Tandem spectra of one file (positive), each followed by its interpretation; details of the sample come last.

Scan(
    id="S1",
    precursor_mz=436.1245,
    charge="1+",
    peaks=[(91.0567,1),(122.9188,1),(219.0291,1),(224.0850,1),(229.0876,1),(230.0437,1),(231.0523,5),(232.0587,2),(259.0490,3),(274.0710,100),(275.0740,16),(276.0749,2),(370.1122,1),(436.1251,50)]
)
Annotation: Likely formula C20H21NO10 ([M+H]+, ion C20H22NO10+). (p = 0.92). Eluted at 3.5 min.
Peak assignments: 274.0710: C14H12NO5+ (C6H10O5 lost) | 436.1251: precursor

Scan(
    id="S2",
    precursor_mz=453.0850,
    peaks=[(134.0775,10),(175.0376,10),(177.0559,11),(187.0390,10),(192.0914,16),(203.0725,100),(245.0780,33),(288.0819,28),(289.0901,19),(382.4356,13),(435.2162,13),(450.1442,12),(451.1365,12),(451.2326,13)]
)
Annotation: No annotation. Eluted at 3.5 min.

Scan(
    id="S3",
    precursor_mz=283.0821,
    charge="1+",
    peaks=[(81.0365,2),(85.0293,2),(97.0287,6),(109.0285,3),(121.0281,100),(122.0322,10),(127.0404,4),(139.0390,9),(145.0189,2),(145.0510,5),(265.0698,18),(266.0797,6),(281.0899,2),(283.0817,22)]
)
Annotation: Ion formula C13H15O7+; adduct and structure open. (p = 1.00). Eluted at 2.2 min.
Peak assignments: 97.0287: C5H5O2+ (C8H10O5 lost) | 121.0281: C7H5O2+ (C6H10O5 lost) | 139.0390: C7H7O3+ (C6H8O4 lost) | 265.0698: C13H13O6+ (H2O lost) | 283.0817: precursor

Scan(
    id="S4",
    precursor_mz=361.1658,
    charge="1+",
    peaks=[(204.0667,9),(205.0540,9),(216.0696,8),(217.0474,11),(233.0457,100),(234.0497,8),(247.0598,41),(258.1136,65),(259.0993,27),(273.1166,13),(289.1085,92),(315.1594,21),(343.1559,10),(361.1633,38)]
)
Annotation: Likely formula C20H24O6 ([M+H]+, ion C20H25O6+). (p = 0.94). Eluted at 5.0 min.
Peak assignments: 217.0474: C12H9O4+ (C8H16O2 lost) | 233.0457: C12H9O5+ (C8H16O lost) | 247.0598: C13H11O5+ (C7H14O lost) | 289.1085: C16H17O5+ (C4H8O lost) | 315.1594: C19H23O4+ (CH2O2 lost) | 343.1559: C20H23O5+ (H2O lost) | 361.1633: precursor

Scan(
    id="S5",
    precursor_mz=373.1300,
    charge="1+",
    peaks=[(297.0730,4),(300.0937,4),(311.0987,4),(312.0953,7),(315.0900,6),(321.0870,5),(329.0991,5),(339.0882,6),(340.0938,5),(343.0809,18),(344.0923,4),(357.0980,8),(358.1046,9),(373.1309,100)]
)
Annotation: Likely formula C20H20O7 ([M+H]+, ion C20H21O7+). (p = 0.91). Eluted at 4.9 min.
Peak assignments: 297.0730: C17H13O5+ (C3H8O2 lost) | 329.0991: C18H17O6+ (C2H4O lost) | 339.0882: C19H15O6+ (CH6O lost) | 343.0809: C18H15O7+ (C2H6 lost) | 357.0980: C19H17O7+ (CH4 lost) | 373.1309: precursor

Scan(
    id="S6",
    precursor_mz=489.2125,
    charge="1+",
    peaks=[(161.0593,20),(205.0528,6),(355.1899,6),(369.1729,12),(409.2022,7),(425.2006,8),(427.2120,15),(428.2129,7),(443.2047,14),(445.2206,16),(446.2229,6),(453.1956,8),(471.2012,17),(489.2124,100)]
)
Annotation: Likely formula C26H32O9 ([M+H]+, ion C26H33O9+). (p = 0.96). Eluted at 4.3 min.
Peak assignments: 161.0593: C10H9O2+ | 355.1899: C22H27O4+ (C4H6O5 lost) | 409.2022: C25H29O5+ (CH4O4 lost) | 427.2120: C25H31O6+ (CH2O3 lost) | 443.2047: C25H31O7+ (CH2O2 lost) | 445.2206: C25H33O7+ (CO2 lost) | 471.2012: C26H31O8+ (H2O lost) | 489.2124: precursor

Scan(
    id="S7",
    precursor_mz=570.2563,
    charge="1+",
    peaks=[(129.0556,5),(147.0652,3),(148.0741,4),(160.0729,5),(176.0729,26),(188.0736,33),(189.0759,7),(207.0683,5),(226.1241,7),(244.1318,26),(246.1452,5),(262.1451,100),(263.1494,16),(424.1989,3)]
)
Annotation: Likely formula C27H39NO12 ([M+H]+, ion C27H40NO12+). (p = 0.94). Eluted at 3.4 min.
Peak assignments: 129.0556: C6H9O3+ | 226.1241: C15H16NO+ | 244.1318: C15H18NO2+ | 262.1451: C15H20NO3+

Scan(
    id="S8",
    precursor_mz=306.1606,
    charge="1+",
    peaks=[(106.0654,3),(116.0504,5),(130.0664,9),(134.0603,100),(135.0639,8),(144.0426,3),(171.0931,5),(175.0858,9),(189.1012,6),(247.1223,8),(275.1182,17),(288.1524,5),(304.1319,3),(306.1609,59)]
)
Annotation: Likely formula C19H19N3O ([M+H]+, ion C19H20N3O+). (p = 0.99). Eluted at 4.8 min.
Peak assignments: 116.0504: C8H6N+ (C11H14N2O lost) | 130.0664: C9H8N+ (C10H12N2O lost) | 134.0603: C8H8NO+ (C11H12N2 lost) | 175.0858: C10H11N2O+ (C9H9N lost) | 189.1012: C11H13N2O+ (C8H7N lost) | 247.1223: C17H15N2+ (C2H5NO lost) | 275.1182: C18H15N2O+ (CH5N lost) | 306.1609: precursor

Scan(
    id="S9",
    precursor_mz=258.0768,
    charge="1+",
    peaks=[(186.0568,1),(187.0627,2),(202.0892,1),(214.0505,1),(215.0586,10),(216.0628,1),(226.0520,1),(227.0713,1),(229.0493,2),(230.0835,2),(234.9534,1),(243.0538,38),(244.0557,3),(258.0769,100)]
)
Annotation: Likely formula C14H11NO4 ([M+H]+, ion C14H12NO4+). (p = 0.90). Eluted at 3.7 min.
Peak assignments: 229.0493: C13H9O4+ (CH3N lost) | 258.0769: precursor

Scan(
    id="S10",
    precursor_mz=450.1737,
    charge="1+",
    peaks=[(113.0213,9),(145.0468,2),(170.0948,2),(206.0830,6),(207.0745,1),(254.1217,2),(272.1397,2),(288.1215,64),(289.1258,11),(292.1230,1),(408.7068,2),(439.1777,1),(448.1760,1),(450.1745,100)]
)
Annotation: Likely formula C20H29NO9 ([M+Na]+, ion C20H29NNaO9+). (p = 0.93). Eluted at 3.0 min.
Peak assignments: 113.0213: C3H6NaO3+ | 450.1745: precursor

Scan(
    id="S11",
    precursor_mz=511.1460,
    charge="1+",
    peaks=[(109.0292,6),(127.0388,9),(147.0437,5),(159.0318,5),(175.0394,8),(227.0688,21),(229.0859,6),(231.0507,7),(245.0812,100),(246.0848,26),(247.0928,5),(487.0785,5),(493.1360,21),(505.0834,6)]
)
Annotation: Likely formula C23H26O13 ([M+H]+, ion C23H27O13+). Class: Coumarins and derivatives. (p = 0.93). Eluted at 2.9 min.
Peak assignments: 109.0292: C6H5O2+ | 127.0388: C6H7O3+ | 147.0437: C9H7O2+ | 175.0394: C10H7O3+ | 227.0688: C14H11O3+ | 229.0859: C14H13O3+ | 231.0507: C9H11O7+ | 245.0812: C14H13O4+ | 493.1360: C23H25O12+ (H2O lost)
Candidates for C23H26O13 [M+H]+, with the chance of each: CC1(C)Oc2ccc3ccc(=O)oc3c2C(O)C1OC1OC(COC(=O)CC(=O)O)C(O)C(O)C1O (in silico), p=0.14 | none of these, p=0.86

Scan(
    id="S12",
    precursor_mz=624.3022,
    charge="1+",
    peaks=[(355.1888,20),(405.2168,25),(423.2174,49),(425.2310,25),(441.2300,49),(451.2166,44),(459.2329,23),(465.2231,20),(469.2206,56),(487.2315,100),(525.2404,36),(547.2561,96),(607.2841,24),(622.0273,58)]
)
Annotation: Ion formula C31H46NO12+; adduct and structure open. (p = 0.99). Eluted at 3.8 min.
Peak assignments: 355.1888: C22H27O4+ | 425.2310: C26H33O5+ (C5H13NO7 lost) | 451.2166: C20H35O11+ (C11H11NO lost) | 459.2329: C26H35O7+ (C5H11NO5 lost) | 465.2231: C28H33O6+ (C3H13NO6 lost) | 487.2315: C27H35O8+ (C4H11NO4 lost) | 547.2561: C29H39O10+ (C2H7NO2 lost)

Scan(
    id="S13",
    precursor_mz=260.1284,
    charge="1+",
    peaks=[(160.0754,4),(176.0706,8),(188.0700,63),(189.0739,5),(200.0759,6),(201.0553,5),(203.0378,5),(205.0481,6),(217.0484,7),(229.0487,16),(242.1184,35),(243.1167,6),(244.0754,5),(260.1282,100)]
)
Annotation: Likely formula C15H17NO3 ([M+H]+, ion C15H18NO3+). (p = 0.94). Eluted at 2.4 min.
Peak assignments: 160.0754: C10H10NO+ (C5H8O2 lost) | 176.0706: C10H10NO2+ (C5H8O lost) | 188.0700: C11H10NO2+ (C4H8O lost) | 201.0553: C12H9O3+ (C3H9N lost) | 242.1184: C15H16NO2+ (H2O lost) | 260.1282: precursor
Candidates for C15H17NO3 [M+H]+, with the chance of each: Platydesmine, COc1c2c(nc3ccccc13)OC(C(C)(C)O)C2, p=0.14 | Ribalinine, Cn1c2c(c(=O)c3ccccc31)CC(O)C(C)(C)O2, p=0.10 | Cn1c(=O)c2c(c3ccccc31)OC(C(C)(C)O)C2, p=0.09 | Cn1c2c(c(=O)c3ccccc31)CC(C(C)(C)O)O2, p=0.08 | Cn1c(=O)c2c(c3ccccc31)OC(C)(C)C(O)C2, p=0.03 | none of these, p=0.56

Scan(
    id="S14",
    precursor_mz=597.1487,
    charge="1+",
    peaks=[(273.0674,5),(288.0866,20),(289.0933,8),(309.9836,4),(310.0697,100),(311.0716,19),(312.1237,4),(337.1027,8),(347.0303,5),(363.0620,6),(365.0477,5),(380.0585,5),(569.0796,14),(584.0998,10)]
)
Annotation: Ion formula C30H26N2NaO10+; adduct and structure open. (p = 0.96). Eluted at 4.2 min.
Peak assignments: 288.0866: C15H14NO5+

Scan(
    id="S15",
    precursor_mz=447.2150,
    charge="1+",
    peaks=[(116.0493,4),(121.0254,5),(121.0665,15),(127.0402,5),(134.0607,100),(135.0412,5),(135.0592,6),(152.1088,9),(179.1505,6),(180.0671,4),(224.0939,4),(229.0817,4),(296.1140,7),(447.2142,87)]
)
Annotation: Likely formula C23H30N2O7 ([M+H]+, ion C23H31N2O7+). Class: Benzene and substituted derivatives. (p = 0.91). Eluted at 2.7 min.
Peak assignments: 121.0254: C2H5N2O4+ | 127.0402: C6H7O3+ | 134.0607: C8H8NO+ | 135.0412: C3H7N2O4+ | 296.1140: C14H18NO6+ (C9H13NO lost) | 447.2142: precursor
Candidates for C23H30N2O7 [M+H]+, with the chance of each: CNCCc1ccc(OC2OC(COC(=O)c3ccccc3NC)C(O)C(O)C2O)cc1 (in silico), p=0.18 | none of these, p=0.82

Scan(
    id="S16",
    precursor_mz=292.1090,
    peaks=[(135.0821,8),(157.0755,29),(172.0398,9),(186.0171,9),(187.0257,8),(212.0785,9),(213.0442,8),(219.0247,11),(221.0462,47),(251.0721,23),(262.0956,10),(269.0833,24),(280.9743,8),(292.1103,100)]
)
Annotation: Not annotated. Eluted at 3.0 min.

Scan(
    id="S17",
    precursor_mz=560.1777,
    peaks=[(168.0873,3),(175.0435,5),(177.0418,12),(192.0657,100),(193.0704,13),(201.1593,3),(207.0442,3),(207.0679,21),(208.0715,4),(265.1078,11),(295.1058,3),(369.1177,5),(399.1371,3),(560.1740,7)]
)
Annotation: Unknown. Eluted at 3.2 min.

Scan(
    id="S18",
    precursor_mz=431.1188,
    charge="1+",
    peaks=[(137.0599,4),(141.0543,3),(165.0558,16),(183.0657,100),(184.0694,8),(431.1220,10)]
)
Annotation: Likely formula C18H22O12 ([M+H]+, ion C18H23O12+). Class: Organooxygen compounds. (p = 0.93). Eluted at 2.9 min.
Peak assignments: 165.0558: C9H9O3+ | 183.0657: C9H11O4+ | 431.1220: precursor

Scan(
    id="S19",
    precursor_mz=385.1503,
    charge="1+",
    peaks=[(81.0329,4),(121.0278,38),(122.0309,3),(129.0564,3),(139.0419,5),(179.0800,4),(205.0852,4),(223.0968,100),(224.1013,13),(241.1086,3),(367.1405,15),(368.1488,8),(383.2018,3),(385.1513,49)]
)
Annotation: Ion formula C18H25O9+; adduct and structure open. (p = 0.99). Eluted at 2.6 min.
Peak assignments: 81.0329: C5H5O+ | 121.0278: C7H5O2+ | 205.0852: C12H13O3+ (C6H12O6 lost) | 223.0968: C12H15O4+ (C6H10O5 lost) | 367.1405: C18H23O8+ (H2O lost) | 385.1513: precursor

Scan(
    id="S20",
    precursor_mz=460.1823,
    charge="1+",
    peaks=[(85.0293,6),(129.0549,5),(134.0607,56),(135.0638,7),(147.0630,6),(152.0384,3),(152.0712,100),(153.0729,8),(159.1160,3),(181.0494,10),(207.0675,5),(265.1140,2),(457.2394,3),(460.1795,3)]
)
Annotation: Likely formula C20H29NO11 ([M+H]+, ion C20H30NO11+). (p = 0.98). Eluted at 2.4 min.
Peak assignments: 85.0293: C4H5O2+ | 129.0549: C6H9O3+ | 134.0607: C8H8NO+ | 152.0712: C8H10NO2+ | 181.0494: C9H9O4+ | 460.1795: precursor

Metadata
Source: Citrus sinensis
Instrument: maXis 4G
Preparation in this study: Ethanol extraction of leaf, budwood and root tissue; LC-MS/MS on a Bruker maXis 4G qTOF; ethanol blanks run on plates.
Material: Roots
Setting: orchard grove
Strain: Hamlin scion
Disease rating: 3
Genotype: rootstock Swingle
Extract: ethanol
Project: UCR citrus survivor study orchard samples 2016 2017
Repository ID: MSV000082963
